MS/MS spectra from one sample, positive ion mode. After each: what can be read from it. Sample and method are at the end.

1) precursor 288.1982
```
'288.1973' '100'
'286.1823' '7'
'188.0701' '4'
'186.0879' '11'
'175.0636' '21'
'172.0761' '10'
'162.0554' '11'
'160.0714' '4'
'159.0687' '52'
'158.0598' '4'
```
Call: Composition C18H26NO2+; not identified further. Likely class: Quinolines and derivatives. It comes off at 280 s.
Assigned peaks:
158.0598 = C10H8NO+
162.0554 = C9H8NO2+
172.0761 = C11H10NO+
188.0701 = C11H10NO2+
288.1973 = C18H26NO2+ (precursor)

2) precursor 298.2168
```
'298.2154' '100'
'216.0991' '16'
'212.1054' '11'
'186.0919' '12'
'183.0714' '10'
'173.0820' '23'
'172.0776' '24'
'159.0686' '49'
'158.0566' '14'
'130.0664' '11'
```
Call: C20H28NO+; most likely C20H27NO as [M+H]+. No structure assigned. Likely class: Quinolines and derivatives. It comes off at 257 s.
Assigned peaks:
130.0664 = C9H8N+
172.0776 = C11H10NO+
186.0919 = C12H12NO+
212.1054 = C14H14NO+ (C6H14 lost)
298.2154 = C20H28NO+ (precursor)
Possible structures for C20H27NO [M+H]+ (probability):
3-ethyl-2-non-2-enyl-1H-quinolin-4-one, CCCCCCC=CCc1[nH]c2ccccc2c(=O)c1CC 13%
3-ethyl-2-non-1-enyl-1H-quinolin-4-one, CCCCCCCC=Cc1[nH]c2ccccc2c(=O)c1CC 7%
2-undec-3-enyl-1H-quinolin-4-one, CCCCCCCC=CCCc1cc(=O)c2ccccc2[nH]1 6%
2-[(Z)-undec-4-enyl]-1H-quinolin-4-one, CCCCCCC=CCCCc1cc(=O)c2ccccc2[nH]1 4%
none of these 70%

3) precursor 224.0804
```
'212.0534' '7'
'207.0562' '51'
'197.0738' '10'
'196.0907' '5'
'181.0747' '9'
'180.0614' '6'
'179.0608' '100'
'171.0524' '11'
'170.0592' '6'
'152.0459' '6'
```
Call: C13H9N3O, seen as [M+H]+; assigned to phenazine-1-carboxamide, NC(=O)c1cccc2nc3ccccc3nc12. Likely class: Diazanaphthalenes. It comes off at 188 s.
Assigned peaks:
170.0592 = C11H8NO+ (C2H2N2 lost)
179.0608 = C12H7N2+ (CH3NO lost)
181.0747 = C12H9N2+ (HNCO lost)
207.0562 = C13H7N2O+ (NH3 lost)
Possible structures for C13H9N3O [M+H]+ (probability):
phenazine-1-carboxamide, NC(=O)c1cccc2nc3ccccc3nc12 92%
none of these 8%

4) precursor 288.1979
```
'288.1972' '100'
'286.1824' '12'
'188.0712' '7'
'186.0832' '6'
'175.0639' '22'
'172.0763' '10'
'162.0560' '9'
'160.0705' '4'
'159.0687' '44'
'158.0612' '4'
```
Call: Composition C18H26NO2+; not identified further. Likely class: Quinolines and derivatives. It comes off at 284 s.
Assigned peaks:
158.0612 = C10H8NO+
162.0560 = C9H8NO2+
172.0763 = C11H10NO+
188.0712 = C11H10NO2+
288.1972 = C18H26NO2+ (precursor)

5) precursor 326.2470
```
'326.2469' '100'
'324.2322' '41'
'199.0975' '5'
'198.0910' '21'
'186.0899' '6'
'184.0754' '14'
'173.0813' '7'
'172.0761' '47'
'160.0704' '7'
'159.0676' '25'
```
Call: C22H32NO+; most likely C22H31NO as [M+H]+. No structure assigned. Likely class: Quinolines and derivatives. It comes off at 314 s.
Assigned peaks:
172.0761 = C11H10NO+
184.0754 = C12H10NO+
186.0899 = C12H12NO+
198.0910 = C13H12NO+
326.2469 = C22H32NO+ (precursor)
Possible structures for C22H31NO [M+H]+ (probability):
2-[(E)-tridec-4-enyl]-1H-quinolin-4-one, CCCCCCCCC=CCCCc1cc(=O)c2ccccc2[nH]1 30%
none of these 70%

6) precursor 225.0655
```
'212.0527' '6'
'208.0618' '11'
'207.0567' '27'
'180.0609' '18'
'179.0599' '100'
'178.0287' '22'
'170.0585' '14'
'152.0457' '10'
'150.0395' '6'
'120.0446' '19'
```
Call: C13H8N2O2, seen as [M+H]+; assigned to phenazine-1-carboxylic acid, O=C(O)c1cccc2nc3ccccc3nc12. Likely class: Diazanaphthalenes. It comes off at 192 s.
Assigned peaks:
120.0446 = C7H6NO+
170.0585 = C11H8NO+ (C2HNO lost)
179.0599 = C12H7N2+ (CH2O2 lost)
207.0567 = C13H7N2O+ (H2O lost)
Possible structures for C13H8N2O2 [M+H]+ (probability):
phenazine-1-carboxylic acid, O=C(O)c1cccc2nc3ccccc3nc12 94%
none of these 6%

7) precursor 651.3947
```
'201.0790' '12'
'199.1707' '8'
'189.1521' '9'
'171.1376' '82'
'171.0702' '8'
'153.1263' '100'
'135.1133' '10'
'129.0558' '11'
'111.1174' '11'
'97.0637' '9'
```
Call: C32H59O13+; most likely C32H58O13 as [M+H]+. No structure assigned. Likely class: Fatty Acyls. It comes off at 298 s.
Assigned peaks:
97.0637 = C6H9O+
111.1174 = C8H15+
129.0558 = C6H9O3+
153.1263 = C10H17O+
171.1376 = C10H19O2+
199.1707 = C12H23O2+
Possible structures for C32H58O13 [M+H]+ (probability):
Rha-Rha-C10-C10, CCCCCCCC(CC(=O)O)OC(=O)CC(CCCCCCC)OC1OC(C)C(O)C(O)C1OC1OC(C)C(O)C(O)C1O 49%
CCCCCCCC(CC(=O)O)OC(=O)CC(CCCCCCC)OC1OC(C)C(O)C(OC2OC(C)C(O)C(O)C2O)C1O 10%
none of these 41%

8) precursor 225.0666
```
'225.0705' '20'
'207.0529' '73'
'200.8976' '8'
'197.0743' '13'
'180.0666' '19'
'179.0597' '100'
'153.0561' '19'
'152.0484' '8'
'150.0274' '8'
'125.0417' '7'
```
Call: C13H8N2O2, seen as [M+H]+; assigned to phenazine-1-carboxylic acid, O=C(O)c1cccc2nc3ccccc3nc12. Likely class: Diazanaphthalenes. It comes off at 209 s.
Assigned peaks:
152.0484 = C11H6N+ (C2H3NO2 lost)
179.0597 = C12H7N2+ (CH2O2 lost)
207.0529 = C13H7N2O+ (H2O lost)
Possible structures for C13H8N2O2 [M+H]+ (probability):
phenazine-1-carboxylic acid, O=C(O)c1cccc2nc3ccccc3nc12 93%
none of these 7%

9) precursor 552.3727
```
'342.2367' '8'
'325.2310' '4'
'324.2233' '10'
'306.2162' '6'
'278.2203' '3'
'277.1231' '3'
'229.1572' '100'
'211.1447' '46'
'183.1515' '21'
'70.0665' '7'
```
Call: C28H50N5O6+; most likely C28H49N5O6 as [M+H]+. No structure assigned. It comes off at 188 s.
Assigned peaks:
70.0665 = C4H8N+
211.1447 = C11H19N2O2+
324.2233 = C12H30N5O5+
325.2310 = C14H33N2O6+
Possible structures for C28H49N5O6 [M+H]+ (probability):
CC(C)CC(N)C(=O)N1CCCC1C(=O)NC(CC(C)C)C(=O)N1CCCC1C(=O)NC(CC(C)C)C(=O)O 33%
CCC(C)C(N)C(=O)N1CCCC1C(=O)NC(C(=O)N1CCCC1C(=O)NC(C(=O)O)C(C)CC)C(C)CC (in silico) 10%
none of these 57%

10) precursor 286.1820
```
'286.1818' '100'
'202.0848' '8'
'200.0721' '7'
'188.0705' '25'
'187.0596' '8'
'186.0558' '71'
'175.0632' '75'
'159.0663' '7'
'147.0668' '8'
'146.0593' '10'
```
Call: C18H24NO2+; most likely C18H23NO2 as [M+H]+. No structure assigned. Likely class: Quinolines and derivatives. It comes off at 295 s.
Assigned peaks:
146.0593 = C9H8NO+
186.0558 = C11H8NO2+
188.0705 = C11H10NO2+ (C7H14 lost)
200.0721 = C12H10NO2+ (C6H14 lost)
202.0848 = C12H12NO2+ (C6H12 lost)
286.1818 = C18H24NO2+ (precursor)
Possible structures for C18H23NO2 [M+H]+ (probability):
1-hydroxy-2-(non-1-en-1-yl)quinolin-4-one, CCCCCCCC=Cc1cc(=O)c2ccccc2n1O 30%
CCCCCCCC=Cc1[nH]c2ccccc2c(=O)c1O (in silico) 12%
none of these 58%

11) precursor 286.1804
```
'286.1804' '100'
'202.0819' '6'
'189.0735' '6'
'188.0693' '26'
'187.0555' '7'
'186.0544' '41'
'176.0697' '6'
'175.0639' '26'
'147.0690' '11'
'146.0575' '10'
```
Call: C18H24NO2+; most likely C18H23NO2 as [M+H]+. No structure assigned. Likely class: Quinolines and derivatives. It comes off at 341 s.
Assigned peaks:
186.0544 = C11H8NO2+
188.0693 = C11H10NO2+ (C7H14 lost)
Possible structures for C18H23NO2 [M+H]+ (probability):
1-hydroxy-2-(non-1-en-1-yl)quinolin-4-one, CCCCCCCC=Cc1cc(=O)c2ccccc2n1O 31%
CCCCCCCC=Cc1[nH]c2ccccc2c(=O)c1O (in silico) 12%
none of these 57%

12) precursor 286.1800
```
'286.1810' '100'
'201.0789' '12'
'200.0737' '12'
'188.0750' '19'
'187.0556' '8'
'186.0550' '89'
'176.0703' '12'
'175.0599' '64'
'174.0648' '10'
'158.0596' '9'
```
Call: C18H24NO2+; most likely C18H23NO2 as [M+H]+. No structure assigned. Likely class: Quinolines and derivatives. It comes off at 337 s.
Assigned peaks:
158.0596 = C10H8NO+
176.0703 = C10H10NO2+
186.0550 = C11H8NO2+
286.1810 = C18H24NO2+ (precursor)
Possible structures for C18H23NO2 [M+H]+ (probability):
1-hydroxy-2-(non-1-en-1-yl)quinolin-4-one, CCCCCCCC=Cc1cc(=O)c2ccccc2n1O 30%
CCCCCCCC=Cc1[nH]c2ccccc2c(=O)c1O (in silico) 12%
none of these 58%

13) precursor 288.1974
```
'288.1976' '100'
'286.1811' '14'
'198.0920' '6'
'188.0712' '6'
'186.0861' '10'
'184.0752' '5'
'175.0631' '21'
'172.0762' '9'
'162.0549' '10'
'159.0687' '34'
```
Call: Composition C18H26NO2+; not identified further. Likely class: Quinolines and derivatives. It comes off at 278 s.
Assigned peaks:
162.0549 = C9H8NO2+
172.0762 = C11H10NO+
188.0712 = C11H10NO2+
288.1976 = C18H26NO2+ (precursor)

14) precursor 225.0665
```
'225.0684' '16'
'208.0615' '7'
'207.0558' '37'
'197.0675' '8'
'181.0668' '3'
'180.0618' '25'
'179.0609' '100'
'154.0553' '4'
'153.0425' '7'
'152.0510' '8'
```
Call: C13H8N2O2, seen as [M+H]+; assigned to phenazine-1-carboxylic acid, O=C(O)c1cccc2nc3ccccc3nc12. Likely class: Diazanaphthalenes. It comes off at 203 s.
Assigned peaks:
152.0510 = C11H6N+ (C2H3NO2 lost)
179.0609 = C12H7N2+ (CH2O2 lost)
207.0558 = C13H7N2O+ (H2O lost)
225.0684 = C13H9N2O2+ (precursor)
Possible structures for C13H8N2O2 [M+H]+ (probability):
phenazine-1-carboxylic acid, O=C(O)c1cccc2nc3ccccc3nc12 94%
none of these 6%

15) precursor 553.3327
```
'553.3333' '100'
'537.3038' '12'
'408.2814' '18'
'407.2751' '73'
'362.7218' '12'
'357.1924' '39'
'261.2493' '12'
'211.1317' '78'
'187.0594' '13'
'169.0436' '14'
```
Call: C28H50NaO9+; most likely C28H50O9 as [M+Na]+. No structure assigned. Likely class: Fatty Acyls. It comes off at 321 s.
Assigned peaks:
407.2751 = C22H40NaO5+
537.3038 = C27H46NaO9+ (CH4 lost)
553.3333 = C28H50NaO9+ (precursor)
Possible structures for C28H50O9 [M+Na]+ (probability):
CCCCCCC=CCC(CC(=O)OC(CCCCCCC)CC(=O)O)OC1OC(C)C(O)C(O)C1O 12%
CCCCCCCC=CC(CC(=O)O)OC(=O)CC(CCCCCCC)OC1OC(C)C(O)C(O)C1O (in silico) 11%
none of these 77%

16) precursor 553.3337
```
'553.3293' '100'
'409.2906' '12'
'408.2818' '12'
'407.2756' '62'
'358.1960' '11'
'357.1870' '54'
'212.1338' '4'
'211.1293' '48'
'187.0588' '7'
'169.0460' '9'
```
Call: C28H50NaO9+; most likely C28H50O9 as [M+Na]+. No structure assigned. Likely class: Fatty Acyls. It comes off at 335 s.
Assigned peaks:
169.0460 = C6H10NaO4+
211.1293 = C10H20NaO3+
407.2756 = C22H40NaO5+
553.3293 = C28H50NaO9+ (precursor)
Possible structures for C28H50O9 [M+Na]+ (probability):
CCCCCCC=CCC(CC(=O)OC(CCCCCCC)CC(=O)O)OC1OC(C)C(O)C(O)C1O 12%
CCCCCCCC=CC(CC(=O)O)OC(=O)CC(CCCCCCC)OC1OC(C)C(O)C(O)C1O (in silico) 11%
none of these 77%

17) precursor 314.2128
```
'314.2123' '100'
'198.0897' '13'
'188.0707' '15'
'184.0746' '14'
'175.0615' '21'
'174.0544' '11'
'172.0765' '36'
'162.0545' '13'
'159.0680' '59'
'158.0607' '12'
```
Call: C20H28NO2+; most likely C20H27NO2 as [M+H]+. No structure assigned. Likely class: Quinolines and derivatives. It comes off at 299 s.
Assigned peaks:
158.0607 = C10H8NO+
162.0545 = C9H8NO2+
172.0765 = C11H10NO+
174.0544 = C10H8NO2+
184.0746 = C12H10NO+
188.0707 = C11H10NO2+
198.0897 = C13H12NO+
314.2123 = C20H28NO2+ (precursor)
Possible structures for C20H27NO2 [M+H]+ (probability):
2-((Z)-undec-4'-enyl)-4-hydroxyquinoline N-oxide, CCCCCCC=CCCCc1cc(O)c2ccccc2[n+]1[O-] 30%
none of these 70%

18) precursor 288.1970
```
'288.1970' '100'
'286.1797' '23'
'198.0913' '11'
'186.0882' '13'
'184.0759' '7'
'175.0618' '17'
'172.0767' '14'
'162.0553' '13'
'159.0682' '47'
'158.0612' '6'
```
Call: Composition C18H26NO2+; not identified further. Likely class: Quinolines and derivatives. It comes off at 268 s.
Assigned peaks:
158.0612 = C10H8NO+
162.0553 = C9H8NO2+
172.0767 = C11H10NO+
288.1970 = C18H26NO2+ (precursor)

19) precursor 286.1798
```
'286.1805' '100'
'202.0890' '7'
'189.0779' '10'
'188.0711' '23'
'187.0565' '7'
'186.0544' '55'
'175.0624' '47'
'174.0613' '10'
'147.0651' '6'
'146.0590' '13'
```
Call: C18H24NO2+; most likely C18H23NO2 as [M+H]+. No structure assigned. Likely class: Quinolines and derivatives. It comes off at 326 s.
Assigned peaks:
146.0590 = C9H8NO+
186.0544 = C11H8NO2+
188.0711 = C11H10NO2+ (C7H14 lost)
286.1805 = C18H24NO2+ (precursor)
Possible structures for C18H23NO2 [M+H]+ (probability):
1-hydroxy-2-(non-1-en-1-yl)quinolin-4-one, CCCCCCCC=Cc1cc(=O)c2ccccc2n1O 30%
CCCCCCCC=Cc1[nH]c2ccccc2c(=O)c1O (in silico) 12%
none of these 58%

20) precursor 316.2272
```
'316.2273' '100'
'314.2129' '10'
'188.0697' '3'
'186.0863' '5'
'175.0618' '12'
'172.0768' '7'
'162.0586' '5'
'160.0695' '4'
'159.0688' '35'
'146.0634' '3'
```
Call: C20H30NO2+; most likely C20H29NO2 as [M+H]+. No structure assigned. Likely class: Quinolines and derivatives. It comes off at 324 s.
Assigned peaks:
172.0768 = C11H10NO+
188.0697 = C11H10NO2+
316.2273 = C20H30NO2+ (precursor)
Possible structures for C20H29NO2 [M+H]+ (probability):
1-hydroxy-2-undecylquinolin-4-one, CCCCCCCCCCCc1cc(=O)c2ccccc2n1O 50%
3-hydroxy-2-undecyl-1H-quinolin-4-one, CCCCCCCCCCCc1[nH]c2ccccc2c(=O)c1O 7%
2-decyl-1-hydroxy-3-methylquinolin-4-one, CCCCCCCCCCc1c(C)c(=O)c2ccccc2n1O 4%
none of these 39%

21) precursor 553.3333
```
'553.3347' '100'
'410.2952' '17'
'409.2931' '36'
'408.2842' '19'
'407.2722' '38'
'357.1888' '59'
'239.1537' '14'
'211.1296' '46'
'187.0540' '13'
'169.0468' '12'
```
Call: C28H50NaO9+; most likely C28H50O9 as [M+Na]+. No structure assigned. Likely class: Fatty Acyls. It comes off at 333 s.
Assigned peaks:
169.0468 = C6H10NaO4+
211.1296 = C10H20NaO3+
407.2722 = C22H40NaO5+
553.3347 = C28H50NaO9+ (precursor)
Possible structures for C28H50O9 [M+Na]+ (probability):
CCCCCCC=CCC(CC(=O)OC(CCCCCCC)CC(=O)O)OC1OC(C)C(O)C(O)C1O 19%
CCCCCCCC=CC(CC(=O)O)OC(=O)CC(CCCCCCC)OC1OC(C)C(O)C(O)C1O (in silico) 10%
none of these 71%

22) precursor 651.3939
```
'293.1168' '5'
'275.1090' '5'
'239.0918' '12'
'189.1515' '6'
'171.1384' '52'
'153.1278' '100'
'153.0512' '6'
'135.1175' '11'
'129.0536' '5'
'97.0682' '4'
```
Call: Composition C32H59O13+; not identified further. Likely class: Fatty Acyls. It comes off at 287 s.
Assigned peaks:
129.0536 = C6H9O3+
135.1175 = C10H15+
153.1278 = C10H17O+
171.1384 = C10H19O2+
239.0918 = C12H15O5+
275.1090 = C19H15O2+
293.1168 = C19H17O3+

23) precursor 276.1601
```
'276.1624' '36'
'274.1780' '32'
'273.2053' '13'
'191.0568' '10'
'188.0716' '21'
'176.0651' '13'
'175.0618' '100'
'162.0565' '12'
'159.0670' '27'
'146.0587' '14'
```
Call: Composition C16H22NO3+; not identified further. Likely class: Quinolines and derivatives. It comes off at 241 s.
Assigned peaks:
146.0587 = C9H8NO+
162.0565 = C9H8NO2+
188.0716 = C11H10NO2+ (C5H12O lost)
276.1624 = C16H22NO3+ (precursor)
Possible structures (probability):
1-hydroxy-2-(7-hydroxyheptyl)quinolin-1-ium-4-ol, OCCCCCCCc1cc(O)c2ccccc2[n+]1O as [M+H]+ 30%
2-heptyl-1,3-dihydroxyquinolin-4-one, CCCCCCCc1c(O)c(=O)c2ccccc2n1O as [M+H]+ 12%
3-hydroxy-2-(7-hydroxyheptyl)-1H-quinolin-4-one, OCCCCCCCc1nc2ccccc2c(O)c1O as [M+H]+ (in silico) 6%
none of these 52%

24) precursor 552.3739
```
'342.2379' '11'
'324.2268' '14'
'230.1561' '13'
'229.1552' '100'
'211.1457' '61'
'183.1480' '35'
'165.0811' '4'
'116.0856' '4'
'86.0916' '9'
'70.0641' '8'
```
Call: C28H50N5O6+; most likely C28H49N5O6 as [M+H]+. No structure assigned. It comes off at 186 s.
Assigned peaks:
70.0641 = C4H8N+
183.1480 = C10H19N2O+
229.1552 = C11H21N2O3+
Possible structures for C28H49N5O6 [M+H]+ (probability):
CC(C)CC(N)C(=O)N1CCCC1C(=O)NC(CC(C)C)C(=O)N1CCCC1C(=O)NC(CC(C)C)C(=O)O 33%
CCC(C)C(N)C(=O)N1CCCC1C(=O)NC(C(=O)N1CCCC1C(=O)NC(C(=O)O)C(C)CC)C(C)CC (in silico) 10%
none of these 57%

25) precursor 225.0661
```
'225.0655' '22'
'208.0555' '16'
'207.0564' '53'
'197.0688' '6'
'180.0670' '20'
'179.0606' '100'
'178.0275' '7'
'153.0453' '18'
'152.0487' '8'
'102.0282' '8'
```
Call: C13H8N2O2, seen as [M+H]+; assigned to phenazine-1-carboxylic acid, O=C(O)c1cccc2nc3ccccc3nc12. Likely class: Diazanaphthalenes. It comes off at 201 s.
Assigned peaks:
152.0487 = C11H6N+ (C2H3NO2 lost)
179.0606 = C12H7N2+ (CH2O2 lost)
197.0688 = C12H9N2O+ (CO lost)
207.0564 = C13H7N2O+ (H2O lost)
225.0655 = C13H9N2O2+ (precursor)
Possible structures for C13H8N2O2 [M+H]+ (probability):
phenazine-1-carboxylic acid, O=C(O)c1cccc2nc3ccccc3nc12 93%
none of these 7%

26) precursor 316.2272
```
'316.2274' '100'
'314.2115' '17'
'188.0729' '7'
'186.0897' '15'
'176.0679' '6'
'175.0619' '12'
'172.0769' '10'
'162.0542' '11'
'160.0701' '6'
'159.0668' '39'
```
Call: C20H30NO2+; most likely C20H29NO2 as [M+H]+. No structure assigned. Likely class: Quinolines and derivatives. It comes off at 320 s.
Assigned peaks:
162.0542 = C9H8NO2+
172.0769 = C11H10NO+
186.0897 = C12H12NO+
316.2274 = C20H30NO2+ (precursor)
Possible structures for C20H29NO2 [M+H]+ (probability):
CCCCCCCCCCCc1cc(O)c2ccccc2[n+]1[O-] (in silico) 13%
none of these 87%

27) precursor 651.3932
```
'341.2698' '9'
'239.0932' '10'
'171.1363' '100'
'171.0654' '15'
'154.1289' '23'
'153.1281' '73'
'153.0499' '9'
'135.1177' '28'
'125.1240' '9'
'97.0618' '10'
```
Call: C32H59O13+; most likely C32H58O13 as [M+H]+. No structure assigned. Likely class: Fatty Acyls. It comes off at 285 s.
Assigned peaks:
135.1177 = C10H15+
153.1281 = C10H17O+
171.0654 = C8H11O4+
171.1363 = C10H19O2+
239.0932 = C12H15O5+
341.2698 = C20H37O4+
Possible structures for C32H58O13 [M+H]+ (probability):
Rha-Rha-C10-C10, CCCCCCCC(CC(=O)O)OC(=O)CC(CCCCCCC)OC1OC(C)C(O)C(O)C1OC1OC(C)C(O)C(O)C1O 49%
CCCCCCCC(CC(=O)O)OC(=O)CC(CCCCCCC)OC1OC(C)C(O)C(OC2OC(C)C(O)C(O)C2O)C1O 10%
none of these 41%

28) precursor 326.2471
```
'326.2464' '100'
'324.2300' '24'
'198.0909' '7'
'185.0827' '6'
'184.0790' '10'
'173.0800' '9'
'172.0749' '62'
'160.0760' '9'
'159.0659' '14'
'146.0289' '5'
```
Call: C22H32NO+; most likely C22H31NO as [M+H]+. No structure assigned. Likely class: Quinolines and derivatives. It comes off at 325 s.
Assigned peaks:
160.0760 = C10H10NO+
172.0749 = C11H10NO+
198.0909 = C13H12NO+
326.2464 = C22H32NO+ (precursor)
Possible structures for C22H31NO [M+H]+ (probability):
2-[(E)-tridec-4-enyl]-1H-quinolin-4-one, CCCCCCCCC=CCCCc1cc(=O)c2ccccc2[nH]1 30%
none of these 70%

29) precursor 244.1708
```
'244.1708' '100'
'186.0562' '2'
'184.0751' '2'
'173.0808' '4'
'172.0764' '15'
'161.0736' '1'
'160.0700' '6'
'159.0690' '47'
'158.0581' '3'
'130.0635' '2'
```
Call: C16H21NO, seen as [M+H]+; assigned to HHQ, CCCCCCCc1cc(=O)c2ccccc2[nH]1. Likely class: Quinolines and derivatives. It comes off at 240 s.
Assigned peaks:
130.0635 = C9H8N+
158.0581 = C10H8NO+ from *Cc1cc(=O)c2ccccc2[nH]1
172.0764 = C11H10NO+ from *CCc1cc(=O)c2ccccc2[nH]1
244.1708 = C16H22NO+ (precursor)
Possible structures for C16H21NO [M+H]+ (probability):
HHQ, CCCCCCCc1cc(=O)c2ccccc2[nH]1 99%
none of these 1%

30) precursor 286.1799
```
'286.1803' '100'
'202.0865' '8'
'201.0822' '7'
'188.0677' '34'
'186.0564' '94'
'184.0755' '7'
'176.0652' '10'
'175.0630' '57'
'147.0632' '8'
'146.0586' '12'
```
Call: C18H24NO2+; most likely C18H23NO2 as [M+H]+. No structure assigned. Likely class: Quinolines and derivatives. It comes off at 328 s.
Assigned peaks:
146.0586 = C9H8NO+
184.0755 = C12H10NO+
186.0564 = C11H8NO2+
202.0865 = C12H12NO2+ (C6H12 lost)
286.1803 = C18H24NO2+ (precursor)
Possible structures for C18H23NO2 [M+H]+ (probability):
1-hydroxy-2-(non-1-en-1-yl)quinolin-4-one, CCCCCCCC=Cc1cc(=O)c2ccccc2n1O 30%
CCCCCCCC=Cc1[nH]c2ccccc2c(=O)c1O (in silico) 12%
none of these 58%

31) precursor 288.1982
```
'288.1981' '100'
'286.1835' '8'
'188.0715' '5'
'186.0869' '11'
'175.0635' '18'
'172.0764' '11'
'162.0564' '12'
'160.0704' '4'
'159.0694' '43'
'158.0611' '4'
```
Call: Composition C18H26NO2+; not identified further. Likely class: Quinolines and derivatives. It comes off at 282 s.
Assigned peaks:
158.0611 = C10H8NO+
162.0564 = C9H8NO2+
172.0764 = C11H10NO+
188.0715 = C11H10NO2+
288.1981 = C18H26NO2+ (precursor)

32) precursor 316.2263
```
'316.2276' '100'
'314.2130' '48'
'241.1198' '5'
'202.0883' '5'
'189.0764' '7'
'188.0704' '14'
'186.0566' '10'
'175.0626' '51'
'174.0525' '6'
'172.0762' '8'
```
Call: C20H30NO2+; most likely C20H29NO2 as [M+H]+. No structure assigned. Likely class: Quinolines and derivatives. It comes off at 329 s.
Assigned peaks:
172.0762 = C11H10NO+
188.0704 = C11H10NO2+
202.0883 = C12H12NO2+
316.2276 = C20H30NO2+ (precursor)
Possible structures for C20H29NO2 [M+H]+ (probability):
3-hydroxy-2-undecyl-1H-quinolin-4-one, CCCCCCCCCCCc1[nH]c2ccccc2c(=O)c1O 33%
1-hydroxy-2-undecylquinolin-4-one, CCCCCCCCCCCc1cc(=O)c2ccccc2n1O 5%
none of these 62%

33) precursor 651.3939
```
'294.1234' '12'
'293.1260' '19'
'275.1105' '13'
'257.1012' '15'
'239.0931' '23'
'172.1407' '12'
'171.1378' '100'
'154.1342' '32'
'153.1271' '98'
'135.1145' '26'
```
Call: C32H59O13+; most likely C32H58O13 as [M+H]+. No structure assigned. Likely class: Fatty Acyls. It comes off at 283 s.
Assigned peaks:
153.1271 = C10H17O+
171.1378 = C10H19O2+
239.0931 = C12H15O5+
257.1012 = C12H17O6+
275.1105 = C12H19O7+
293.1260 = C12H21O8+
Possible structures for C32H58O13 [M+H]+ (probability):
Rha-Rha-C10-C10, CCCCCCCC(CC(=O)O)OC(=O)CC(CCCCCCC)OC1OC(C)C(O)C(O)C1OC1OC(C)C(O)C(O)C1O 49%
CCCCCCCC(CC(=O)O)OC(=O)CC(CCCCCCC)OC1OC(C)C(O)C(OC2OC(C)C(O)C(O)C2O)C1O 10%
none of these 41%

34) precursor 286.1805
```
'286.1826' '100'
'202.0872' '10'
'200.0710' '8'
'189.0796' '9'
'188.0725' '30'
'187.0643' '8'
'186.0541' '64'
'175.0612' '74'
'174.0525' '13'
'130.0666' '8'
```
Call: C18H24NO2+; most likely C18H23NO2 as [M+H]+. No structure assigned. Likely class: Quinolines and derivatives. It comes off at 362 s.
Assigned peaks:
130.0666 = C9H8N+
186.0541 = C11H8NO2+
188.0725 = C11H10NO2+ (C7H14 lost)
200.0710 = C12H10NO2+ (C6H14 lost)
202.0872 = C12H12NO2+ (C6H12 lost)
286.1826 = C18H24NO2+ (precursor)
Possible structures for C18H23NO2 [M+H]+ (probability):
1-hydroxy-2-(non-1-en-1-yl)quinolin-4-one, CCCCCCCC=Cc1cc(=O)c2ccccc2n1O 30%
CCCCCCCC=Cc1[nH]c2ccccc2c(=O)c1O (in silico) 12%
none of these 58%

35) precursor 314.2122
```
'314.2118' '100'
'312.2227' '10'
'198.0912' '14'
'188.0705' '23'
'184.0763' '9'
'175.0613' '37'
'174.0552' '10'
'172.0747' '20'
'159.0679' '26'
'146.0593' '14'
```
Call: C20H28NO2+; most likely C20H27NO2 as [M+H]+. No structure assigned. Likely class: Quinolines and derivatives. It comes off at 301 s.
Assigned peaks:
146.0593 = C9H8NO+
172.0747 = C11H10NO+
174.0552 = C10H8NO2+
184.0763 = C12H10NO+
188.0705 = C11H10NO2+
198.0912 = C13H12NO+
314.2118 = C20H28NO2+ (precursor)
Possible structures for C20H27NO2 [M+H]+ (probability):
1-hydroxy-2-[(Z)-undec-4-enyl]quinolin-4-one, CCCCCCC=CCCCc1cc(=O)c2ccccc2n1O 30%
none of these 70%

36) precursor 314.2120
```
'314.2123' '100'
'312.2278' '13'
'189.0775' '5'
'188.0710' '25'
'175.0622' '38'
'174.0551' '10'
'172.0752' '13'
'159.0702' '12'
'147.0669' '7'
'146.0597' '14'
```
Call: C20H28NO2+; most likely C20H27NO2 as [M+H]+. No structure assigned. Likely class: Quinolines and derivatives. It comes off at 303 s.
Assigned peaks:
146.0597 = C9H8NO+
172.0752 = C11H10NO+
174.0551 = C10H8NO2+
188.0710 = C11H10NO2+
314.2123 = C20H28NO2+ (precursor)
Possible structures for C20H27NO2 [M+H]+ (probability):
1-hydroxy-2-[(Z)-undec-4-enyl]quinolin-4-one, CCCCCCC=CCCCc1cc(=O)c2ccccc2n1O 30%
none of these 70%

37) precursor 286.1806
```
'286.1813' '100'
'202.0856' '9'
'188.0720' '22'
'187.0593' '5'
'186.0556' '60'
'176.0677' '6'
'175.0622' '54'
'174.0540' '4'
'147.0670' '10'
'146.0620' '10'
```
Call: C18H24NO2+; most likely C18H23NO2 as [M+H]+. No structure assigned. Likely class: Quinolines and derivatives. It comes off at 305 s.
Assigned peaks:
174.0540 = C10H8NO2+
186.0556 = C11H8NO2+
188.0720 = C11H10NO2+ (C7H14 lost)
202.0856 = C12H12NO2+ (C6H12 lost)
286.1813 = C18H24NO2+ (precursor)
Possible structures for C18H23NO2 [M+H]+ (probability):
1-hydroxy-2-(non-1-en-1-yl)quinolin-4-one, CCCCCCCC=Cc1cc(=O)c2ccccc2n1O 30%
CCCCCCCC=Cc1[nH]c2ccccc2c(=O)c1O (in silico) 12%
none of these 58%

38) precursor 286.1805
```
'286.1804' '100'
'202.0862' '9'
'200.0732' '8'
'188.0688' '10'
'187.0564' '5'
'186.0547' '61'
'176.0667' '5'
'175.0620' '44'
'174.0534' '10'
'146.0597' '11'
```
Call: C18H24NO2+; most likely C18H23NO2 as [M+H]+. No structure assigned. Likely class: Quinolines and derivatives. It comes off at 307 s.
Assigned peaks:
146.0597 = C9H8NO+
174.0534 = C10H8NO2+
186.0547 = C11H8NO2+
188.0688 = C11H10NO2+ (C7H14 lost)
202.0862 = C12H12NO2+ (C6H12 lost)
286.1804 = C18H24NO2+ (precursor)
Possible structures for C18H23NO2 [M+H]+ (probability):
1-hydroxy-2-(non-1-en-1-yl)quinolin-4-one, CCCCCCCC=Cc1cc(=O)c2ccccc2n1O 30%
CCCCCCCC=Cc1[nH]c2ccccc2c(=O)c1O (in silico) 12%
none of these 58%

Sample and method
Sample origin: Pseudomonas aeruginosa
Mass spectrometer: microTOF LC
This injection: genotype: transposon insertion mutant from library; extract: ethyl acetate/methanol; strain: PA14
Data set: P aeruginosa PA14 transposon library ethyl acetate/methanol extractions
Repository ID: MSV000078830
